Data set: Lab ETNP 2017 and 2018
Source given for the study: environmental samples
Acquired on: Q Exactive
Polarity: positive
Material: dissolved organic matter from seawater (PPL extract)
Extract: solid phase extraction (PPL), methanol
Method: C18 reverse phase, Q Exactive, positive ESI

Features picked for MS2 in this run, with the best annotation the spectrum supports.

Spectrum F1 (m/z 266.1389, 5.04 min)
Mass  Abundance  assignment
93.0700  12  C7H9+ loss of C7H11NO4
121.1012  22  C9H13+ loss of C5H7NO4
133.1013  4
145.1013  16  C11H13+ loss of C3H7NO4
147.1169  43  C11H15+ loss of C3H5NO4
149.1326  29  C11H17+ loss of C3H3NO4
154.0502  3
157.1014  3
159.1168  9  C12H15+ loss of C2H5NO4
160.0756  5  C10H10NO+ loss of C4H10O3
160.1115  6  C11H14N+ loss of C3H6O4
174.1280  4
185.0963  4  C13H13O+ loss of CH7NO3
187.0990  4
188.1070  87  C12H14NO+ loss of C2H6O3
189.1124  4
202.1226  52  C13H16NO+ loss of CH2O2 + H2O
203.1069  5  C13H15O2+ loss of CH5NO2
204.1388  4  C13H18NO+ loss of CH2O3
205.1223  3
206.1181  5  C12H16NO2+ loss of C2H4O2
220.1317  8
221.1174  3
230.1176  10  C14H16NO2+ loss of 2 H2O
248.1281  100  C14H18NO3+ loss of H2O
248.1675  5
249.1120  27  C14H17O4+ loss of NH3
266.1392  39  C14H20NO4+ (precursor)
Assignment: Ion formula C14H20NO4+; adduct and structure open. Confidence 0.99.

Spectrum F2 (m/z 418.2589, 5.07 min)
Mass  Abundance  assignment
120.0806  1
135.0811  1
144.0805  4  C10H10N+
146.0965  2  C10H12N+
158.0968  1  C11H12N+
159.1169  1
172.1116  1
186.1277  1  C13H16N+
187.1354  2
200.1433  11  C14H18N+
212.1434  6  C15H18N+
214.1589  12  C15H20N+
215.1670  24  C15H21N+•
270.2213  3  C19H28N+ loss of C5H8O5
283.1349  1
298.2157  2  C20H28NO+ loss of C4H8O4
358.2385  2  C22H32NO3+ loss of C2H4O2
400.1793  1
400.2482  2  C24H34NO4+ loss of H2O
401.1660  1
418.2597  100  C24H36NO5+ (precursor)
Assignment: Likely formula C24H35NO5 ([M+H]+, ion C24H36NO5+). Confidence 0.78.

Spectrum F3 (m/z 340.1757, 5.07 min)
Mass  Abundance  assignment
93.0701  11  C7H9+
133.1010  8  C10H13+
157.1014  9  C12H13+ loss of C5H13NO6
159.1169  7  C12H15+ loss of C5H11NO6
161.0959  9  C11H13O+ loss of C6H13NO5
171.1167  9  C13H15+ loss of C4H11NO6
173.1327  9  C13H17+ loss of C4H9NO6
203.1063  8  C13H15O2+ loss of C4H11NO4
213.1272  9  C15H17O+ loss of C2H9NO5
215.1434  8  C15H19O+ loss of C2H7NO5
217.1222  12  C14H17O2+ loss of C3H9NO4
231.1380  13  C15H19O2+ loss of C2H7NO4
241.1226  8  C16H17O2+ loss of CH9NO4
243.1377  8  C16H19O2+ loss of CH7NO4
259.1328  28  C16H19O3+ loss of CH7NO3
259.1685  9
263.1282  8  C15H19O4+ loss of C2H7NO2
269.1519  6
277.1430  68  C16H21O4+ loss of CH5NO2
287.1276  25  C17H19O4+ loss of 2 H2O + NH3
287.1637  15
305.1378  82  C17H21O5+ loss of H2O + NH3
305.1742  22
322.1691  11
323.1129  9
323.1487  100  C17H23O6+ loss of NH3
323.1850  13
340.1753  31  C17H26NO6+ (precursor)
Assignment: Likely formula C17H22O6 ([M+NH4]+, ion C17H26NO6+). Confidence 0.98.

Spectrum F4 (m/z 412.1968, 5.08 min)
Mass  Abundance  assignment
100.0755  16
100.1120  40
111.0441  19  C6H7O2+
128.0707  31
182.1539  34  C11H20NO+
209.1638  24
210.1489  100  C12H20NO2+
227.1754  14
228.1596  12  C12H22NO3+ loss of C8H8O5
268.2138  22
313.1427  24  C19H21O4+ loss of CH9NO4
313.1801  19
317.1382  15  C18H21O5+ loss of C2H9NO3
326.2790  26
331.1538  35  C19H23O5+ loss of CH7NO3
331.7462  38
340.2602  16
341.1380  19  C20H21O5+ loss of H9NO3
341.1761  16
349.1650  23  C19H25O6+ loss of CH5NO2
359.1487  45  C20H23O6+ loss of 2 H2O + NH3
359.1863  21
377.1581  83  C20H25O7+ loss of H2O + NH3
377.1953  13
394.1809  14
395.1705  44  C20H27O8+ loss of NH3
395.2795  14
412.1942  22  C20H30NO8+ (precursor)
Assignment: Ion formula C20H30NO8+; adduct and structure open. Confidence 0.99.

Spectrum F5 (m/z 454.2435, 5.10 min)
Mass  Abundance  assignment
107.0856  4  C8H11+
109.0649  7  C7H9O+
114.0549  27  C5H8NO2+
125.0597  6  C7H9O2+
135.0809  4  C9H11O+
145.1015  4
148.1119  10  C10H14N+
160.1125  7  C11H14N+
162.1275  6  C11H16N+
176.1070  18  C11H14NO+
178.1224  32  C11H16NO+
181.0856  8  C10H13O3+
194.1173  34  C11H16NO2+
206.1176  45  C12H16NO2+
222.1130  7  C12H16NO3+
224.1281  100  C12H18NO3+
232.1338  9  C14H18NO2+
234.1488  16  C14H20NO2+
373.1643  7  C21H25O6+ loss of C2H11NO2
383.1477  6
383.1867  8  C23H27O5+ loss of H9NO3
401.1527  14
401.2045  4
418.2255  8
419.1660  21
436.2338  51  C23H34NO7+ loss of H2O
437.1848  4
454.2447  82  C23H36NO8+ (precursor)
Assignment: Ion formula C23H36NO8+; adduct and structure open. Confidence 0.93.

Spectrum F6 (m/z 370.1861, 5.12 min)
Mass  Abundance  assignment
157.1011  8  C12H13+
175.1114  9  C12H15O+ loss of C6H13NO6
201.1268  9  C14H17O+ loss of C4H11NO6
205.1223  9  C13H17O2+ loss of C5H11NO5
215.1434  8  C15H19O+ loss of C3H9NO6
217.1224  12  C14H17O2+ loss of C4H11NO5
229.1220  14  C15H17O2+ loss of C3H11NO5
243.1386  18  C16H19O2+ loss of C2H9NO5
245.1534  14  C16H21O2+ loss of C2H7NO5
247.1329  12  C15H19O3+ loss of C3H9NO4
261.1481  17  C16H21O3+ loss of C2H7NO4
271.1327  23  C17H19O3+ loss of CH9NO4
271.1690  10
273.1480  12  C17H21O3+ loss of CH7NO4
275.1275  15  C16H19O4+ loss of C2H9NO3
289.1429  50  C17H21O4+ loss of CH7NO3
289.1789  11
299.1270  14  C18H19O4+ loss of H9NO3
299.1631  15
307.1533  32  C17H23O5+ loss of CH5NO2
317.1381  51  C18H21O5+ loss of 2 H2O + NH3
317.1744  24
335.1122  8
335.1485  100  C18H23O6+ loss of H2O + NH3
335.1857  22
353.1212  10
353.1592  77  C18H25O7+ loss of NH3
353.1963  10
Assignment: Likely formula C18H24O7 ([M+NH4]+, ion C18H28NO7+). Confidence 0.97.

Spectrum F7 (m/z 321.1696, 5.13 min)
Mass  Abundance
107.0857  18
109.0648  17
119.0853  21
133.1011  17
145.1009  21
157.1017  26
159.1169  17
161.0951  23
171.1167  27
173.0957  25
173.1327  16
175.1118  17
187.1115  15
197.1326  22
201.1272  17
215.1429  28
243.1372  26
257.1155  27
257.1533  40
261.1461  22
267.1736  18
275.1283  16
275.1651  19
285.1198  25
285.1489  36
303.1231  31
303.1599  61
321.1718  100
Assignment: No confident match or formula.

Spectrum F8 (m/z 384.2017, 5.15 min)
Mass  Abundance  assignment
123.0803  12  C8H11O+
159.1166  12  C12H15+
171.1170  12  C13H15+
187.1110  12  C13H15O+ loss of C6H15NO6
191.1069  12  C12H15O2+ loss of C7H15NO5
197.1322  14  C15H17+ loss of C4H13NO7
215.1430  12  C15H19O+ loss of C4H11NO6
229.1223  16
239.1426  14  C17H19O+ loss of C2H11NO6
243.1380  19  C16H19O2+ loss of C3H11NO5
257.1533  22  C17H21O2+ loss of C2H9NO5
275.1274  15  C16H19O4+ loss of C3H11NO3
285.1482  44  C18H21O3+ loss of CH9NO4
285.1847  12
289.1433  17  C17H21O4+ loss of C2H9NO3
303.1221  16  C17H19O5+ loss of C2H11NO2
303.1584  50  C18H23O4+ loss of CH7NO3
313.1433  25  C19H21O4+ loss of H9NO3
313.1795  12
321.1379  24
321.1691  23  C18H25O5+ loss of CH5NO2
331.1170  20
331.1537  69  C19H23O5+ loss of 2 H2O + NH3
331.1895  16
349.1271  46
349.1645  100  C19H25O6+ loss of H2O + NH3
367.1380  42
367.1753  52  C19H27O7+ loss of NH3
Assignment: Likely formula C19H26O7 ([M+NH4]+, ion C19H30NO7+). Confidence 0.95.

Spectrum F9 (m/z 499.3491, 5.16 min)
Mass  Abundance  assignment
83.0854  4  C6H11+
96.0810  7  C6H10N+
100.1122  9  C6H14N+
107.0857  4
109.0650  5  C7H9O+
114.0914  100  C6H12NO+
128.0705  15  C6H10NO2+
140.1730  4
145.1009  5  C11H13+
147.0804  5  C10H11O+
167.0701  5  C9H11O3+
182.1537  21  C11H20NO+
210.1488  91  C12H20NO2+
211.1103  6
224.1282  6  C12H18NO3+
241.1548  21  C12H21N2O3+
242.1748  16  C13H24NO3+
259.2018  6  C13H27N2O3+
337.2130  14  C18H29N2O4+ loss of C7H18N2O2
369.2385  18  C19H33N2O5+ loss of C6H14N2O
380.1858  4
409.3219  4
436.0239  5
464.1936  4
465.2847  5
467.3230  9  C24H43N4O5+ loss of CH4O
481.3384  6  C25H45N4O5+ loss of H2O
499.3494  68  C25H47N4O6+ (precursor)
Assignment: Likely formula C25H46N4O6 ([M+H]+, ion C25H47N4O6+). Likely class: Fatty Acyls. Confidence 0.96.

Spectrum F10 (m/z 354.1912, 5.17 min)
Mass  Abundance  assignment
173.1322  10  C13H17+ loss of C5H11NO6
185.1320  10  C14H17+ loss of C4H11NO6
187.1117  10  C13H15O+ loss of C5H13NO5
191.1069  9  C12H15O2+ loss of C6H13NO4
217.1223  12  C14H17O2+ loss of C4H11NO4
227.1066  8  C15H15O2+ loss of C3H13NO4
227.1431  11  C16H19O+ loss of C2H9NO5
231.1375  11  C15H19O2+ loss of C3H9NO4
245.1171  9  C15H17O3+ loss of C3H11NO3
245.1538  21  C16H21O2+ loss of C2H7NO4
255.1372  25  C17H19O2+ loss of CH9NO4
259.1327  16  C16H19O3+ loss of C2H9NO3
273.1125  12  C16H17O4+ loss of C2H11NO2
273.1483  43  C17H21O3+ loss of CH7NO3
275.1629  9
277.1431  9  C16H21O4+ loss of C2H7NO2
283.1328  18  C18H19O3+ loss of H9NO3
291.1224  16  C16H19O5+ loss of C2H9NO
291.1587  28  C17H23O4+ loss of CH5NO2
294.0123  17
301.1072  8
301.1430  48  C18H21O4+ loss of 2 H2O + NH3
301.1785  9
319.1173  30
319.1540  100  C18H23O5+ loss of H2O + NH3
336.1824  9
337.1273  38
337.1644  81  C18H25O6+ loss of NH3
Assignment: Ion formula C18H28NO6+; adduct and structure open. Confidence 1.00.

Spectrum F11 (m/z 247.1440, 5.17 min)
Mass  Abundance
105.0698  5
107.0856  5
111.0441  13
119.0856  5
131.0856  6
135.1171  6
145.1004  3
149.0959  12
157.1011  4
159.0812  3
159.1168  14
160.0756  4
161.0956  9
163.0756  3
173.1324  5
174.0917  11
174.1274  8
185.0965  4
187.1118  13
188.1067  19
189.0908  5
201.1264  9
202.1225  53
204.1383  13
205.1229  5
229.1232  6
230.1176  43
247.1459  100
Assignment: Unassigned.

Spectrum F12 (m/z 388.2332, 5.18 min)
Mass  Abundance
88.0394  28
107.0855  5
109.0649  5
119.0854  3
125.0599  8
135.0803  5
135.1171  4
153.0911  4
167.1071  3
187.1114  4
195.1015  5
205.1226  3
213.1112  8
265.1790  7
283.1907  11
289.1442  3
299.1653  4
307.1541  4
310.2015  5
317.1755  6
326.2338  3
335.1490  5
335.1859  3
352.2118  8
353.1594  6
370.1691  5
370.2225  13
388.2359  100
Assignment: No confident match or formula.

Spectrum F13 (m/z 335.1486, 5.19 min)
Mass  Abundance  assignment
119.0856  15  C9H11+
123.0802  13  C8H11O+
133.1011  12  C10H13+
145.1011  15  C11H13+ loss of C7H10O6
157.1014  18  C12H13+ loss of C6H10O6
159.0805  14  C11H11O+ loss of C7H12O5
159.1167  21  C12H15+ loss of C6H8O6
161.0957  25  C11H13O+ loss of C7H10O5
171.1167  13  C13H15+ loss of C5H8O6
173.0959  16  C12H13O+ loss of C6H10O5
187.1119  25  C13H15O+ loss of C5H8O5
189.0907  15  C12H13O2+ loss of C6H10O4
197.1324  13  C15H17+ loss of C3H6O6
201.1279  13  C14H17O+ loss of C4H6O5
211.1117  16  C15H15O+ loss of C3H8O5
215.1065  14  C14H15O2+ loss of C4H8O4
229.1212  23
243.1383  15  C16H19O2+ loss of C2H4O4
257.1172  13  C16H17O3+ loss of C2H6O3
271.1337  32  C17H19O3+ loss of CH2O2 + H2O
271.1655  21
281.1532  12
289.1432  31  C17H21O4+ loss of CH2O2
299.1280  19  C18H19O4+ loss of 2 H2O
299.1641  29
317.1388  50  C18H21O5+ loss of H2O
317.1758  42
335.1487  100  C18H23O6+ (precursor)
Assignment: Ion formula C18H23O6+; adduct and structure open. Confidence 1.00.

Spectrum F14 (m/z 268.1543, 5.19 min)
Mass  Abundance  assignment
135.1156  2
149.0958  5  C10H13O+ loss of C4H9NO3
154.0859  5  C8H12NO2+ loss of C6H10O2
162.0909  2
175.1112  7  C12H15O+ loss of C2H7NO3
177.0906  2
187.1112  2
189.1272  12  C13H17O+ loss of CH5NO3
190.1227  6  C12H16NO+ loss of C2H6O3
191.1069  2
196.0960  2
204.1381  7  C13H18NO+ loss of CH2O2 + H2O
205.1230  8  C13H17O2+ loss of CH5NO2
208.1326  3
222.0986  35
222.1479  5  C13H20NO2+ loss of CH2O2
233.1170  18  C14H17O3+ loss of H2O + NH3
250.1436  100  C14H20NO3+ loss of H2O
250.1790  3
251.1275  58  C14H19O4+ loss of NH3
268.1536  87  C14H22NO4+ (precursor)
Assignment: Ion formula C14H22NO4+; adduct and structure open. Confidence 0.99.

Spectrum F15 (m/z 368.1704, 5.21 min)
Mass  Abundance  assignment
145.1014  9  C11H13+
159.1171  11  C12H15+
203.1067  9  C13H15O2+ loss of C5H11NO5
213.1272  11  C15H17O+ loss of C3H9NO6
215.1073  9  C14H15O2+ loss of C4H11NO5
241.1229  12  C16H17O2+ loss of C2H9NO5
241.1593  10  C17H21O+ loss of CH5NO6
243.1382  14  C16H19O2+ loss of C2H7NO5
259.1325  10  C16H19O3+ loss of C2H7NO4
261.1486  9  C16H21O3+ loss of C2H5NO4
269.1202  16
269.1530  22
273.1482  11  C17H21O3+ loss of CH5NO4
277.1438  9  C16H21O4+ loss of C2H5NO3
287.1276  38  C17H19O4+ loss of CH7NO3
287.1637  25
297.1476  19
305.1378  36  C17H21O5+ loss of CH5NO2
305.1740  11
315.1221  24  C18H19O5+ loss of 2 H2O + NH3
315.1585  50
332.1536  9
333.1329  68  C18H21O6+ loss of H2O + NH3
333.1698  58
350.1602  14  C18H24NO6+ loss of H2O
351.1440  100  C18H23O7+ loss of NH3
351.1822  43
368.1677  25  C18H26NO7+ (precursor)
Assignment: Likely formula C18H22O7 ([M+NH4]+, ion C18H26NO7+). Confidence 0.96.

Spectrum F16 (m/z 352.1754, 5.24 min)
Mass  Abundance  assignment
105.0698  15  C8H9+
107.0855  13  C8H11+
147.0801  10  C10H11O+
171.1170  11  C13H15+ loss of C5H11NO6
201.1268  11  C14H17O+ loss of C4H9NO5
227.1431  14  C16H19O+ loss of C2H7NO5
229.1214  19  C15H17O2+ loss of C3H9NO4
243.1378  14  C16H19O2+ loss of C2H7NO4
253.1216  12  C17H17O2+ loss of CH9NO4
257.1170  15  C16H17O3+ loss of C2H9NO3
261.1477  10  C16H21O3+ loss of C2H5NO3
271.1328  30  C17H19O3+ loss of CH7NO3
271.1686  13
275.1273  20  C16H19O4+ loss of C2H7NO2
288.1955  25
289.1430  35  C17H21O4+ loss of CH5NO2
290.2113  39
299.1271  26  C18H19O4+ loss of 2 H2O + NH3
299.1636  20
316.1581  15
316.1917  22
317.1381  81  C18H21O5+ loss of H2O + NH3
317.1740  19
334.1655  26  C18H24NO5+ loss of H2O
334.2018  42
335.1485  100  C18H23O6+ loss of NH3
335.1859  22
352.1759  53  C18H26NO6+ (precursor)
Assignment: Ion formula C18H26NO6+; adduct and structure open. Confidence 1.00.

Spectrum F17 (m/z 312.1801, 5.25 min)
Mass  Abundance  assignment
83.0493  5  C5H7O+
109.0647  4
119.0852  5  C9H11+ loss of C7H15NO5
131.0857  4
133.1013  5  C10H13+ loss of C6H13NO5
137.0961  5  C9H13O+ loss of C7H13NO4
145.1012  3
147.0805  4
159.0804  8  C11H11O+ loss of C5H15NO4
161.0597  4  C10H9O2+ loss of C6H17NO3
175.0749  6
179.0703  10  C10H11O3+ loss of C6H15NO2
185.1325  4  C14H17+ loss of C2H9NO5
201.1279  5  C14H17O+ loss of C2H9NO4
203.0700  6
203.1431  8  C14H19O+ loss of C2H7NO4
213.1271  6  C15H17O+ loss of CH9NO4
217.1224  5  C14H17O2+ loss of C2H9NO3
231.1379  22  C15H19O2+ loss of CH7NO3
241.1216  6  C16H17O2+ loss of H9NO3
249.1123  4
249.1478  6  C15H21O3+ loss of CH5NO2
259.1324  18  C16H19O3+ loss of 2 H2O + NH3
277.1089  5
277.1431  100  C16H21O4+ loss of H2O + NH3
294.1697  4  C16H24NO4+ loss of H2O
295.1169  8
295.1534  27  C16H23O5+ loss of NH3
Assignment: Likely formula C16H22O5 ([M+NH4]+, ion C16H26NO5+). Confidence 0.99.

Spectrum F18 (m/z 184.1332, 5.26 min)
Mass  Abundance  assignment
86.0601  14  C4H8NO+ loss of C6H10O
114.0549  6  C5H8NO2+ loss of C5H10
156.1383  100  C9H18NO+ loss of CO
184.1331  33  C10H18NO2+ (precursor)
Assignment: Ion formula C10H18NO2+; adduct and structure open. Confidence 1.00.

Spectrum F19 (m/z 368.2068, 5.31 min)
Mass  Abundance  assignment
107.0856  14  C8H11+
154.0861  13  C8H12NO2+
173.0962  13  C12H13O+ loss of C7H17NO5
183.0222  80
197.0377  63
217.1226  14  C14H17O2+ loss of C5H13NO4
235.0543  33
241.1586  13  C17H21O+ loss of C2H9NO5
243.1372  17  C16H19O2+ loss of C3H11NO4
249.0693  23
252.0804  25
259.1323  24  C16H19O3+ loss of C3H11NO3
259.1691  13  C17H23O2+ loss of C2H7NO4
269.1534  27  C18H21O2+ loss of CH9NO4
287.1277  40  C17H19O4+ loss of C2H11NO2
287.1637  40  C18H23O3+ loss of CH7NO3
297.1486  22  C19H21O3+ loss of H9NO3
305.1378  50  C17H21O5+ loss of C2H9NO
305.1743  22  C18H25O4+ loss of CH5NO2
315.1215  37
315.1586  73  C19H23O4+ loss of 2 H2O + NH3
333.1326  85
333.1695  100  C19H25O5+ loss of H2O + NH3
336.1000  27
350.1166  69
350.1610  19
351.1435  97
351.1805  49  C19H27O6+ loss of NH3
Assignment: Likely formula C19H26O6 ([M+NH4]+, ion C19H30NO6+). Confidence 0.99.

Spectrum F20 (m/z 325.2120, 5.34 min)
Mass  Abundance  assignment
82.0652  9  C5H8N+
93.0700  2
95.0855  3
98.0602  2
98.0963  4
110.0600  80  C6H8NO+
119.0855  4  C9H11+
133.1010  5  C10H13+ loss of C7H16N2O4
138.1278  4
147.1167  3
159.1168  5  C12H15+ loss of C5H14N2O4
161.0963  4
180.1383  100  C11H18NO+ loss of C6H11NO3
197.1650  10  C11H21N2O+ loss of C6H8O3
201.1271  4  C14H17O+ loss of C3H12N2O3
215.1432  4
219.1376  4  C14H19O2+ loss of C3H10N2O2
222.0571  4
229.1224  3
243.1374  5  C16H19O2+ loss of CH10N2O2
247.1333  3
261.1483  7  C16H21O3+ loss of CH8N2O
289.1430  9
290.1442  4
307.1544  13
307.2008  51  C17H27N2O3+ loss of H2O
308.1499  8
325.2136  16  C17H29N2O4+ (precursor)
Assignment: Ion formula C17H29N2O4+; adduct and structure open. Confidence 0.99.
